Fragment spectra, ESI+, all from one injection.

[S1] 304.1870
70.0656 [3]; 72.0812 [6] (C4H10N+); 74.0604 [9] (C3H8NO+); 86.0966 [100] (C5H12N+); 101.0711 [11] (C4H9N2O+); 120.0657 [6] (C4H10NO3+); 142.1229 [5] (C8H16NO+); 143.1181 [57] (C7H15N2O+);
157.1338 [47] (C8H17N2O+); 171.1130 [10] (C8H15N2O2+); 173.0923 [7] (C7H13N2O3+); 185.0925 [10] (C8H13N2O3+); 185.1286 [16] (C9H17N2O2+); 187.1443 [85] (C9H19N2O2+); 191.1028 [4] (C7H15N2O4+); 201.1236 [19] (C9H17N2O3+);
215.1394 [21] (C10H19N2O3+ (C3H7NO2 lost)); 286.1405 [5]; 286.1765 [5] (C13H24N3O4+ (H2O lost))
Interpretation: Likely formula C13H25N3O5 ([M+H]+, ion C13H26N3O5+). Confidence 0.98. Observed at 1.0 min.
Chance of each structure for C13H25N3O5 [M+H]+: Leu-Ala-Thr, CC(C)CC(N)C(=O)NC(C)C(=O)NC(C(=O)O)C(C)O (0.11) | none of these (0.89)

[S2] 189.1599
55.0548 [4] (C4H7+); 60.0813 [45] (C3H10N+); 70.0655 [29] (C4H8N+); 72.0812 [91] (C4H10N+); 74.0716 [8]; 84.0810 [96] (C5H10N+); 86.0966 [3]; 112.0758 [51] (C6H10NO+ (C3H11NO lost));
116.0707 [10] (C5H10NO2+ (C4H11N lost)); 126.0915 [16] (C7H12NO+ (C2H9NO lost)); 129.1024 [8] (C6H13N2O+ (C3H8O lost)); 130.0864 [100] (C6H12NO2+ (C3H9N lost)); 144.1133 [5]; 172.0969 [6]; 189.1600 [57] (precursor)
Interpretation: Composition C9H21N2O2+; not identified further. Confidence 1.00. Observed at 0.6 min.
Chance of each structure for C9H20N2O2 [M]+: Nepsilon,nepsilon,nepsilon-trimethyllysine, C[N+](C)(C)CCCCC(N)C(=O)[O-] (0.10) | none of these (0.90)

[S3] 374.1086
113.0347 [4]; 116.0706 [4]; 119.0492 [8] (C8H7O+); 123.0441 [14] (C7H7O2+); 136.0758 [75]; 147.0441 [10] (C9H7O2+); 165.0547 [82] (C9H9O3+); 182.0813 [100] (C9H12NO3+)
Interpretation: Level 4: C15H20NO10+. Observed at 0.9 min.

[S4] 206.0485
90.0551 [8] (C3H8NO2+); 100.0217 [45] (C4H6NS+); 118.0322 [3]; 132.0479 [8] (C5H10NOS+ (C2H2O3 lost)); 146.0272 [100] (C5H8NO2S+ (C2H4O2 lost)); 160.0429 [78] (C6H10NO2S+ (CH2O2 lost)); 188.0919 [7]; 206.0484 [35] (precursor)
Interpretation: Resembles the [M+H]+ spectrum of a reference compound (CSCCC(NC(C)C(=O)O)C(=O)O, m/z 222.0795); the precursor differs by -CH4. So [M+H]+ of C7H11NO4S. The link is tentative. Observed at 0.9 min.

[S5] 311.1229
70.0655 [3]; 84.0446 [46] (C4H6NO+); 102.0551 [11] (C4H8NO2+); 107.0493 [6]; 119.0495 [4]; 120.0809 [6]; 123.0441 [4]; 136.0759 [100] (C8H10NO+ tyrosine immonium);
142.0502 [4]; 153.0661 [5] (C7H9N2O2+); 165.0549 [39] (C9H9O3+); 182.0814 [78] (C9H12NO3+); 202.0863 [8] (C12H12NO2+); 247.1081 [78] (C13H15N2O3+ (CH2O2 + H2O lost)); 275.1022 [4]; 293.1131 [52] (C14H17N2O5+ (H2O lost))
Interpretation: Neutral formula C14H18N2O6 ([M+H]+); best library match alpha-Glutamyl-Tyrosine, SMILES NC(CCC(=O)O)C(O)=NC(Cc1ccc(O)cc1)C(=O)O. Observed at 1.0 min.

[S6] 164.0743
56.0500 [30] (C3H6N+); 74.0240 [9] (C2H4NO2+ (C4H10S lost)); 74.0604 [19] (C3H8NO+ (C3H6OS lost)); 84.0446 [5] (C4H6NO+ (C2H8OS lost)); 100.0244 [4]; 102.0550 [100] (C4H8NO2+ (C2H6S lost))
Interpretation: [M]+, C6H14NO2S, C[S+](C)CCC(N)C(=O)O, S-methylmethionine [level 2]. Observed at 0.6 min.

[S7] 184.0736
60.0813 [11] (C3H10N+ protonated trimethylamine); 71.0733 [2]; 86.0966 [51] (C5H12N+ (H3PO4 lost)); 98.9842 [2] (H4O4P+ (C5H11N lost)); 124.9999 [33] (C2H6O4P+ (C3H9N lost)); 184.0734 [100] (precursor)
Interpretation: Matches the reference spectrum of Phosphocholine. Formula C5H15NO4P, ion [M]+, structure C[N+](C)(C)CCOP(=O)(O)O. Observed at 0.7 min.

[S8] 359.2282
72.0811 [28] (C4H10N+); 84.0446 [7] (C4H6NO+); 84.0810 [40] (C5H10N+); 86.0966 [45] (C5H12N+); 101.0710 [4] (C4H9N2O+); 101.1075 [5] (C5H13N2+); 129.1024 [77] (C6H13N2O+); 130.0500 [48] (C5H8NO3+);
147.0766 [100] (C5H11N2O3+); 183.1496 [8] (C10H19N2O+); 185.1651 [34] (C10H21N2O+); 213.1600 [11] (C11H21N2O2+); 228.1710 [8] (C11H22N3O2+); 231.1711 [3]; 246.1453 [3]; 260.1609 [6] (C11H22N3O4+ (C5H9NO lost))
Interpretation: Likely formula C16H30N4O5 ([M+H]+, ion C16H31N4O5+). Likely class: Polypeptides. Confidence 0.96. Observed at 1.0 min.

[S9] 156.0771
74.0968 [8]; 95.0605 [7] (C5H7N2+ (CH3NO2 lost)); 110.0714 [100] (C5H8N3+ histidine immonium); 130.0630 [4]; 156.0769 [21] (precursor)
Interpretation: C6H9N3O2, seen as [M+H]+; assigned to histidine, NC(Cc1c[nH]cn1)C(=O)O. Likely class: Carboxylic acids and derivatives. Confidence 0.91. Observed at 0.6 min.
Chance of each structure for C6H9N3O2 [M+H]+: histidine, NC(Cc1c[nH]cn1)C(=O)O (0.91) | none of these (0.09)

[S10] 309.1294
81.0338 [18] (C5H5O+); 84.0446 [22] (C4H6NO+); 85.0286 [6] (C4H5O2+); 97.0285 [35] (C5H5O2+); 102.0551 [6] (C4H8NO2+); 126.0550 [6] (C6H8NO2+); 127.0391 [6] (C6H7O3+); 130.0500 [100] (C5H8NO3+);
142.0500 [10] (C6H8NO3+); 144.0656 [6] (C6H10NO3+); 147.0766 [17] (C5H11N2O3+); 157.0608 [9] (C6H9N2O3+); 162.0552 [6] (C9H8NO2+); 162.0760 [6] (C6H12NO4+); 180.0869 [8] (C6H14NO5+); 192.0654 [11] (C10H10NO3+);
196.0606 [7] (C9H10NO4+); 208.0606 [74] (C10H10NO4+); 209.0922 [8] (C10H13N2O3+); 225.0872 [83] (C10H13N2O4+ (CH8O4 lost)); 226.0709 [10] (C10H12NO5+ (CH9NO3 lost)); 237.0870 [10] (C11H13N2O4+ (H8O4 lost)); 238.0711 [16] (C11H12NO5+ (H9NO3 lost)); 255.0976 [8] (C11H15N2O5+ (3 H2O lost));
256.0819 [18] (C11H14NO6+ (2 H2O + NH3 lost)); 273.1083 [98] (C11H17N2O6+ (2 H2O lost)); 291.1189 [44] (C11H19N2O7+ (H2O lost)); 309.1297 [26] (precursor)
Interpretation: Likely formula C11H20N2O8 ([M+H]+, ion C11H21N2O8+). Likely class: Carboxylic acids and derivatives. Confidence 1.00. Observed at 0.7 min.
Chance of each structure for C11H20N2O8 [M+H]+: NC(=O)CCC(NCC(=O)C(O)C(O)C(O)CO)C(=O)O (0.45) | NC(=O)CCC(NC(C=O)C(O)C(O)C(O)CO)C(=O)O (in silico) (0.03) | none of these (0.52)

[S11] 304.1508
70.0655 [7] (C4H8N+); 72.0811 [29] (C4H10N+); 86.0966 [7] (C5H12N+); 102.0550 [5] (C4H8NO2+); 114.0551 [27] (C5H8NO2+); 116.0710 [8] (C5H10NO2+); 129.1025 [3]; 132.1019 [4] (C6H14NO2+);
141.1022 [8] (C7H13N2O+); 142.0866 [4] (C7H12NO2+); 143.1180 [13] (C7H15N2O+); 145.0972 [3]; 156.0770 [4] (C6H10N3O2+); 157.0972 [6] (C7H13N2O2+); 168.1134 [4]; 171.1129 [5] (C8H15N2O2+);
171.1491 [8] (C9H19N2O+); 175.1192 [3]; 185.0923 [100] (C8H13N2O3+); 186.0758 [4] (C8H12NO4+); 187.1080 [6] (C8H15N2O3+); 196.1076 [5] (C9H14N3O2+); 199.1443 [3]; 203.1028 [4];
240.1348 [5] (C11H18N3O3+ (CH2O2 + H2O lost)); 258.1446 [3]; 286.1398 [52] (C12H20N3O5+ (H2O lost)); 304.1512 [14] (precursor)
Interpretation: Likely formula C12H21N3O6 ([M+H]+, ion C12H22N3O6+). Confidence 0.96. Observed at 0.8 min.
Chance of each structure for C12H21N3O6 [M+H]+: Nicotianamine, NC(CCNC(CCN1CCC1C(=O)O)C(=O)O)C(=O)O (0.48) | none of these (0.52)

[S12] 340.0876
84.0446 [25] (C4H6NO+); 85.0286 [5] (C4H5O2+); 86.0966 [5] (C5H12N+); 102.0551 [17] (C4H8NO2+); 110.0714 [4]; 130.0500 [42] (C5H8NO3+); 132.1020 [5] (C6H14NO2+); 148.0606 [100] (C5H10NO4+);
156.0769 [6]; 157.0497 [4] (C7H9O4+); 171.0653 [6] (C8H11O4+)
Interpretation: Level 4: C11H18NO11+. Observed at 0.8 min.

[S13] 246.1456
69.0703 [21] (C5H9+); 70.0291 [6] (C3H4NO+); 72.0811 [4]; 75.0556 [4]; 85.0398 [7] (C3H5N2O+); 86.0966 [85] (C5H12N+); 87.0554 [60] (C3H7N2O+); 98.0237 [9] (C4H4NO2+);
110.0238 [23] (C5H4NO2+); 113.0345 [4] (C4H5N2O2+); 113.1074 [9] (C6H13N2+); 124.0394 [7] (C6H6NO2+); 132.1020 [24] (C6H14NO2+); 133.0607 [4]; 141.1023 [65] (C7H13N2O+); 143.1180 [100] (C7H15N2O+);
155.1180 [10] (C8H15N2O+ (C2H5NO3 lost)); 166.0864 [97] (C9H12NO2+ (CH8N2O2 lost)); 169.0974 [8] (C8H13N2O2+ (C2H7NO2 lost)); 171.1129 [17] (C8H15N2O2+ (C2H5NO2 lost)); 183.1130 [15] (C9H15N2O2+ (CH5NO2 lost)); 187.1079 [61] (C8H15N2O3+ (C2H5NO lost)); 200.1402 [28] (C9H18N3O2+ (CH2O2 lost)); 211.1080 [10] (C10H15N2O3+ (H2O + NH3 lost));
212.0919 [91]; 228.1371 [6]; 229.1185 [44] (C10H17N2O4+ (NH3 lost)); 246.1440 [11] (precursor)
Interpretation: Composition C10H20N3O4+; not identified further. Confidence 1.00. Observed at 1.0 min.

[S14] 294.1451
84.0446 [7] (C4H6NO+); 86.0966 [3] (C5H12N+); 120.0809 [100] (C8H10N+); 130.0500 [43] (C5H8NO3+); 131.0491 [3] (C9H7O+); 138.0550 [4] (C7H8NO2+); 147.0765 [72] (C5H11N2O3+); 165.1024 [6] (C9H13N2O+);
230.1388 [5]; 258.1337 [6]; 276.1444 [9]; 277.1186 [8] (C14H17N2O4+ (NH3 lost)); 294.1450 [17] (precursor)
Interpretation: [M+H]+ of C14H19N3O4. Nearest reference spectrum Phe-Gln, NC(=O)CCC(NC(=O)C(N)Cc1ccccc1)C(=O)O; the fit is partial, so an isomer is as likely. Observed at 1.0 min.

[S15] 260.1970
69.0702 [4]; 72.0811 [6] (C4H10N+); 84.0446 [6] (C4H6NO+); 84.0809 [69] (C5H10N+); 86.0966 [100] (C5H12N+); 101.1074 [5] (C5H13N2+); 129.1023 [58] (C6H13N2O+); 130.0499 [43] (C5H8NO3+);
130.0863 [41] (C6H12NO2+); 143.1179 [7] (C7H15N2O+); 147.0765 [84] (C5H11N2O3+); 147.1128 [74] (C6H15N2O2+); 242.1863 [7] (C12H24N3O2+ (H2O lost)); 243.1343 [5]; 243.1708 [8] (C12H23N2O3+ (NH3 lost)); 260.1973 [50] (precursor)
Interpretation: Likely formula C12H25N3O3 ([M+H]+, ion C12H26N3O3+). Confidence 0.97. Observed at 0.7 min.
Chance of each structure for C12H25N3O3 [M+H]+: leucyllysine, CC(C)CC(N)C(=O)NC(CCCCN)C(=O)O (0.13) | isoleucyl-lysine, CCC(C)C(N)C(=O)NC(CCCCN)C(=O)O (0.04) | none of these (0.83)

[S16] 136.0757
91.0543 [100] (C7H7+ (CH3NO lost)); 118.0652 [5] (C8H8N+ (H2O lost)); 119.0492 [70] (C8H7O+ (NH3 lost)); 136.0755 [85] (precursor)
Interpretation: Composition C8H10NO+; not identified further. May be an in-source fragment. Confidence 1.00. Observed at 0.9 min.

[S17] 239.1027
119.0492 [4] (C8H7O+); 123.0441 [5] (C7H7O2+); 136.0759 [100] (C8H10NO+ tyrosine immonium); 147.0445 [5] (C9H7O2+ (C2H8N2O2 lost)); 165.0549 [40] (C9H9O3+ (C2H6N2O lost)); 182.0815 [55] (C9H12NO3+ (C2H3NO lost)); 193.0974 [33] (C10H13N2O2+ (CH2O2 lost)); 239.1027 [9] (precursor)
Interpretation: [M+H]+ of Gly-Tyr (C11H14N2O4); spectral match. NCC(O)=NC(Cc1ccc(O)cc1)C(=O)O. Observed at 1.0 min.

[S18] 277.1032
84.0446 [71] (C4H6NO+); 84.0809 [5] (C5H10N+); 102.0551 [31] (C4H8NO2+); 130.0500 [76] (C5H8NO3+); 144.1020 [4]; 148.0606 [100] (C5H10NO4+); 168.0656 [7] (C8H10NO3+); 196.0612 [3] (C9H10NO4+ (CH7NO3 lost));
214.0711 [9] (C9H12NO5+ (CH5NO2 lost)); 241.0819 [4] (C10H13N2O5+ (2 H2O lost)); 259.0923 [5] (C10H15N2O6+ (H2O lost)); 260.0767 [8] (C10H14NO7+ (NH3 lost)); 277.1035 [15] (precursor)
Interpretation: C10H16N2O7, seen as [M+H]+. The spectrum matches .gamma.-Glutamyl-L-glutamic Acid, NC(CCC(=O)NC(CCC(=O)O)C(=O)O)C(=O)O (MSI level 2). Observed at 0.8 min.

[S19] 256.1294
70.0655 [4]; 83.0606 [5] (C4H7N2+); 86.0602 [4]; 97.0285 [8] (C5H5O2+); 97.0761 [7] (C5H9N2+); 99.0918 [3]; 114.0551 [35] (C5H8NO2+); 124.0394 [9] (C6H6NO2+);
127.0503 [4] (C5H7N2O2+); 127.0867 [5] (C6H11N2O+); 155.0816 [100] (C7H11N2O2+); 167.0857 [20]; 215.0163 [4]; 228.1821 [6]; 256.1294 [37] (precursor)
Interpretation: Composition C11H18N3O4+; not identified further. Likely class: Carboxylic acids and derivatives. Confidence 0.96. Observed at 0.8 min.

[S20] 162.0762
56.0500 [9] (C3H6N+); 84.0446 [100] (C4H6NO+ (C2H6O3 lost)); 98.0601 [5] (C5H8NO+ (CH2O2 + H2O lost)); 102.0550 [6] (C4H8NO2+ (C2H4O2 lost)); 116.0707 [70] (C5H10NO2+ (CH2O2 lost)); 130.0499 [39] (C5H8NO3+ (CH4O lost)); 144.0656 [5] (C6H10NO3+ (H2O lost)); 145.0496 [10] (C6H9O4+ (NH3 lost));
162.0762 [10] (precursor)
Interpretation: [M+H]+, C6H11NO4, NC(CCC(=O)OC)C(=O)O, Glutamic acid gamma methyl ester [level 2]. Observed at 0.7 min.

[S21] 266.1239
86.0602 [14] (C4H8NO+); 87.0442 [14]; 97.0285 [5] (C5H5O2+); 98.0601 [16] (C5H8NO+); 104.0707 [10] (C4H10NO2+); 116.0707 [10] (C5H10NO2+); 128.0706 [7] (C6H10NO2+); 152.0706 [4] (C8H10NO2+);
164.0706 [3] (C9H10NO2+); 182.0813 [13] (C9H12NO3+ (CH8O4 lost)); 194.0812 [5] (C10H12NO3+ (H8O4 lost)); 206.1024 [6]; 212.0919 [5] (C10H14NO4+ (3 H2O lost)); 230.1025 [24] (C10H16NO5+ (2 H2O lost)); 248.1131 [100] (C10H18NO6+ (H2O lost)); 266.1239 [36] (precursor)
Interpretation: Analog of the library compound (O=CC(NCC(O)CO)C(O)C(O)C(O)CO); mass difference +12.0000, +C. That gives C10H19NO7 ([M+H]+). Treat the relationship as a lead only. Observed at 0.7 min.

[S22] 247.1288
55.0548 [5] (C4H7+); 72.0811 [100] (C4H10N+); 84.0446 [3] (C4H6NO+); 86.0965 [56]; 102.0550 [3] (C4H8NO2+); 130.0499 [7] (C5H8NO3+); 148.0605 [39] (C5H10NO4+ (C5H9NO lost)); 247.1289 [16] (precursor)
Interpretation: Level 3: C10H18N2O5 | [M+H]+ | Val-Glu or isomer | CC(C)C(N)C(=O)NC(CCC(=O)O)C(=O)O. Observed at 0.7 min.

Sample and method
Mass spectrometer: Q Exactive
Extract: methanol-water 1:1
Method: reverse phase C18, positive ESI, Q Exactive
Material: Tomato
Dataset: Burger ingredients common human diet
Tags: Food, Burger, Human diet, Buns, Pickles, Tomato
